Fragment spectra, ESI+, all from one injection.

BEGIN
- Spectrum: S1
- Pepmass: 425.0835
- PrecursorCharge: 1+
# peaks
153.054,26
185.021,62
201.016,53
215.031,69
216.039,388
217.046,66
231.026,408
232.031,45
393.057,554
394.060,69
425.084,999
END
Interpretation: Fragments: 393.057 C19H14NaO8+, 231.026 C10H8NaO5+, 215.031 C10H8NaO4+, 185.021 C9H6NaO3+. C20H18NaO9+; most likely C20H18O9 as [M+Na]+. No structure assigned. RT 214 s.

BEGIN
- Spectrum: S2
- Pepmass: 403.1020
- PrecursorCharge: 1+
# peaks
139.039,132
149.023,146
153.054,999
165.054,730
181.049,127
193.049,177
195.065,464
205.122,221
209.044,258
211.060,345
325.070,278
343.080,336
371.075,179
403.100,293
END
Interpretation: Fragments: 195.065 C10H11O4+, 165.054 C9H9O3+, 153.054 C8H9O3+. C20H19O9+; most likely C20H18O9 as [M+H]+. No structure assigned. RT 229 s.

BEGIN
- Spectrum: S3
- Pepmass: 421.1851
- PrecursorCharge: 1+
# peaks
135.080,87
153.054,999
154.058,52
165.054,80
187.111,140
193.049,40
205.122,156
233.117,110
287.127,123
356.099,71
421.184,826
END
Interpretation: Assigned ions: 205.122 C13H17O2+, 153.054 C8H9O3+. C22H29O8+; most likely C22H28O8 as [M+H]+. No structure assigned. RT 223 s.
Ranked candidates for C22H28O8 [M+H]+: Emerone A, Cc1oc(=O)c2c(c1C)OC1(C)C(O)C(=O)C3(O)C(C)(C)C(=O)CC3(O)C(C)C1C2 0.07; Aspertetranone C, Cc1oc(=O)c2c(c1C)OC1(C)C(C2)C(C)C2(O)CC(=O)C(C)(C)C(=O)C2(O)C1O 0.07; none of these 0.86

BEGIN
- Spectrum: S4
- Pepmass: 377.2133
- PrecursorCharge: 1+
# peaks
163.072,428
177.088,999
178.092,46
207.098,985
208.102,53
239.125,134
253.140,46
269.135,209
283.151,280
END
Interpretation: Peaks explained: 283.151 C11H19N6O3+, 207.098 C8H11N6O+, 177.088 C7H9N6+, 163.072 C6H7N6+. C14H28N6O6, [M+H]+, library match (level 2). SMILES COCN(CO)c1nc(N(COC)COC)nc(N(COC)COC)n1 Stereochemistry is not determined. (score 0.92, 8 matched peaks). RT 230 s.

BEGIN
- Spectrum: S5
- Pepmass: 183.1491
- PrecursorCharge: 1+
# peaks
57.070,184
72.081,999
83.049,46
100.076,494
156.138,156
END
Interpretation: Main product ions: 156.138 C9H18NO+, 100.076 C5H10NO+, 83.049 C5H7O+, 72.081 C4H10N+, 57.070 C4H9+. Ion formula C10H19N2O+; adduct and structure open. RT 212 s.

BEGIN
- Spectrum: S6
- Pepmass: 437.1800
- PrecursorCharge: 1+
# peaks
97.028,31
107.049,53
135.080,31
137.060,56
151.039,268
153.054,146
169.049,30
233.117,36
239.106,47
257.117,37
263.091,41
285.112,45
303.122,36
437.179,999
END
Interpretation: C22H29O9+; most likely C22H28O9 as [M+H]+. No structure assigned. RT 217 s.

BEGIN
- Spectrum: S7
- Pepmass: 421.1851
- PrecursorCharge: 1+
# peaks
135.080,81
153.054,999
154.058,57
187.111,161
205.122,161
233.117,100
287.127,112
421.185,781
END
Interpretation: Main product ions: 287.127 C17H19O4+, 233.117 C14H17O3+, 205.122 C13H17O2+, 187.111 C13H15O+, 153.054 C8H9O3+, 135.080 C9H11O+. C22H29O8+; most likely C22H28O8 as [M+H]+. No structure assigned. RT 213 s.
Ranked candidates for C22H28O8 [M+H]+: Emerone A, Cc1oc(=O)c2c(c1C)OC1(C)C(O)C(=O)C3(O)C(C)(C)C(=O)CC3(O)C(C)C1C2 0.07; Aspertetranone C, Cc1oc(=O)c2c(c1C)OC1(C)C(C2)C(C)C2(O)CC(=O)C(C)(C)C(=O)C2(O)C1O 0.07; none of these 0.86

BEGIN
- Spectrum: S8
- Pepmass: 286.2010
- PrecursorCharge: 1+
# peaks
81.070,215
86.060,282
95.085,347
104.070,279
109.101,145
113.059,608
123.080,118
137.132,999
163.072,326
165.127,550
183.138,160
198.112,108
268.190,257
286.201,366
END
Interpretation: Fragment formulas: 165.127 C11H17O+, 137.132 C10H17+, 113.059 C6H9O2+. Ion formula C15H28NO4+; adduct and structure open. RT 228 s.

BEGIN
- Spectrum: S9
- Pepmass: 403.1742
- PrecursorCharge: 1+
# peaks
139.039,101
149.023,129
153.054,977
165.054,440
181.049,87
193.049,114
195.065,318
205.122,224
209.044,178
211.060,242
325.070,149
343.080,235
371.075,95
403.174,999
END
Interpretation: Main product ions: 165.054 C9H9O3+, 153.054 C8H9O3+. C22H27O7+; most likely C22H26O7 as [M+H]+. No structure assigned. RT 227 s.

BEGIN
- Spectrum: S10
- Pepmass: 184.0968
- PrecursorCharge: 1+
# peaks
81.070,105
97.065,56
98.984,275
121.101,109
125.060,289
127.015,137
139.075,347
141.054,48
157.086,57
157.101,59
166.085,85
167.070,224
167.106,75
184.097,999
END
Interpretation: Fragment formulas: 167.070 C9H11O3+, 139.075 C8H11O2+, 125.060 C7H9O2+. C9H14NO3+; most likely C9H13NO3 as [M+H]+. No structure assigned. RT 205 s.
Ranked candidates for C9H13NO3 [M+H]+: 3-Aipta, CC(=O)C1=C(O)C(C(C)C)NC1=O 0.19; none of these 0.81

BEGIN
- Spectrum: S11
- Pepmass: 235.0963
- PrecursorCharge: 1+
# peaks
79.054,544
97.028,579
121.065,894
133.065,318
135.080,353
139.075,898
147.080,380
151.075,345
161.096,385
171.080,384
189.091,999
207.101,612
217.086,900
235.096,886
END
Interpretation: Main product ions: 217.086 C13H13O3+, 189.091 C12H13O2+, 139.075 C8H11O2+, 121.065 C8H9O+. Ion formula C13H15O4+; adduct and structure open. RT 213 s.

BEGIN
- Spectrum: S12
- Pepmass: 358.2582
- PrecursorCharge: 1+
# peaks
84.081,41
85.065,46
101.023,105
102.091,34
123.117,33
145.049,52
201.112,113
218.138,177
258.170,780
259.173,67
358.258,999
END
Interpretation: Main product ions: 258.170 C13H24NO4+, 218.138 C10H20NO4+. C19H36NO5+; most likely C19H35NO5 as [M+H]+. No structure assigned. RT 222 s.
Ranked candidates for C19H35NO5 [M+H]+: CCCCOC(=O)CCC(=O)OCCN1C(C)(C)CC(O)CC1(C)C (in silico) 0.20; CC(C)COC(=O)CCC(=O)OCCN1C(C)(C)CC(O)CC1(C)C (in silico) 0.03; none of these 0.77

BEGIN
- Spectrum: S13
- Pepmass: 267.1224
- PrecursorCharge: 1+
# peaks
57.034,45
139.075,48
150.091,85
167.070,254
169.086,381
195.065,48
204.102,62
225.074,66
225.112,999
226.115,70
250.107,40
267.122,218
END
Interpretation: Peaks explained: 225.112 C12H17O4+, 169.086 C9H13O3+, 167.070 C9H11O3+. C14H19O5+; most likely C14H18O5 as [M+H]+. No structure assigned. RT 215 s.
Ranked candidates for C14H18O5 [M+H]+: CC(=O)C(C)C(=O)C(C)c1oc(=O)c(C)c(O)c1C (in silico) 0.11; none of these 0.89

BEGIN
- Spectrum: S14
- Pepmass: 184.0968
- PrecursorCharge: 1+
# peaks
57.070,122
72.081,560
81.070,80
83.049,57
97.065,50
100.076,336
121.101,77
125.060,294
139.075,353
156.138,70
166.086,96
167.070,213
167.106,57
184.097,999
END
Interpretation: C9H14NO3+; most likely C9H13NO3 as [M+H]+. No structure assigned. RT 224 s.
Ranked candidates for C9H13NO3 [M+H]+: 3-Aipta, CC(=O)C1=C(O)C(C(C)C)NC1=O 0.25; 5-ethyl-3-(1-hydroxyethylidene)piperidine-2,4-dione, CCC1CNC(=O)C(=C(C)O)C1=O 0.09; none of these 0.66

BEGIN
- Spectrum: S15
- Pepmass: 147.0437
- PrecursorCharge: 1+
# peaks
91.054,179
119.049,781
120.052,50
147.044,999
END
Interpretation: Main product ions: 119.049 C8H7O+, 91.054 C7H7+. Ion formula C9H7O2+; adduct and structure open. RT 230 s.

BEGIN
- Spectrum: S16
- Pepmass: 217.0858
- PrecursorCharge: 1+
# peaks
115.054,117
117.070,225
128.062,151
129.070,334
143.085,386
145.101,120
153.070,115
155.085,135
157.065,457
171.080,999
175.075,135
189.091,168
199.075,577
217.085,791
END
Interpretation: Fragment formulas: 199.075 C13H11O2+, 171.080 C12H11O+, 157.065 C11H9O+, 143.085 C11H11+. Level 3: related to the [M+H-2H2O]+ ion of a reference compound, C=C1C(=O)OC2C1CCC(C)C(CCC(=O)O)C2(C)O, with -C2H6 (-30.0470 Da). 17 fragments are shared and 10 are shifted. That gives C13H13O3+. The scaffold is a hypothesis. May be an in-source fragment of S11. RT 215 s.

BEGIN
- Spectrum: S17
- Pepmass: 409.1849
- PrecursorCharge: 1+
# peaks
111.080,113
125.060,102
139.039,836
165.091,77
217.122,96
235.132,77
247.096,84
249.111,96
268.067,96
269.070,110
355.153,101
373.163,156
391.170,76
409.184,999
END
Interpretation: Assigned ions: 373.163 C21H25O6+, 139.039 C7H7O3+, 111.080 C7H11O+. C21H29O8+; most likely C21H28O8 as [M+H]+. No structure assigned. RT 212 s.

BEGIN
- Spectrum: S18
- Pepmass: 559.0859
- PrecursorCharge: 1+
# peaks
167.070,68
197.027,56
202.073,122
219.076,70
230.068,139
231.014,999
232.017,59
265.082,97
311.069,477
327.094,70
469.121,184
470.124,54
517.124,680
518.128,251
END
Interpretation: Unknown. RT 220 s.

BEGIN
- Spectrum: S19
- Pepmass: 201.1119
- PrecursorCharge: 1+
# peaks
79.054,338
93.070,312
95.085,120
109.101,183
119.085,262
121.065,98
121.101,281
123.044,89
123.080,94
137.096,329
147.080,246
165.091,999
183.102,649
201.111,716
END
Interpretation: Peaks explained: 183.102 C10H15O3+, 165.091 C10H13O2+, 137.096 C9H13O+, 79.054 C6H7+. Ion formula C10H17O4+; adduct and structure open. RT 220 s.

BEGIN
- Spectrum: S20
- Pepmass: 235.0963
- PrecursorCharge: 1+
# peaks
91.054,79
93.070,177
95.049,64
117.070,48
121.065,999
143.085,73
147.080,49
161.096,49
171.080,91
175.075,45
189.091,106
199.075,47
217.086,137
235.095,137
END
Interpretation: Fragment formulas: 121.065 C8H9O+, 93.070 C7H9+. Ion formula C13H15O4+; adduct and structure open. RT 224 s.

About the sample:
Study organism: Alternaria
Mass spectrometer: Q Exactive
Method: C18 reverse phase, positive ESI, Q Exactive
Material: fungal culture extract
Extract: ethyl acetate
Time: 3 weeks
Title: Chemical and Genetic Fungal Diversity
Repository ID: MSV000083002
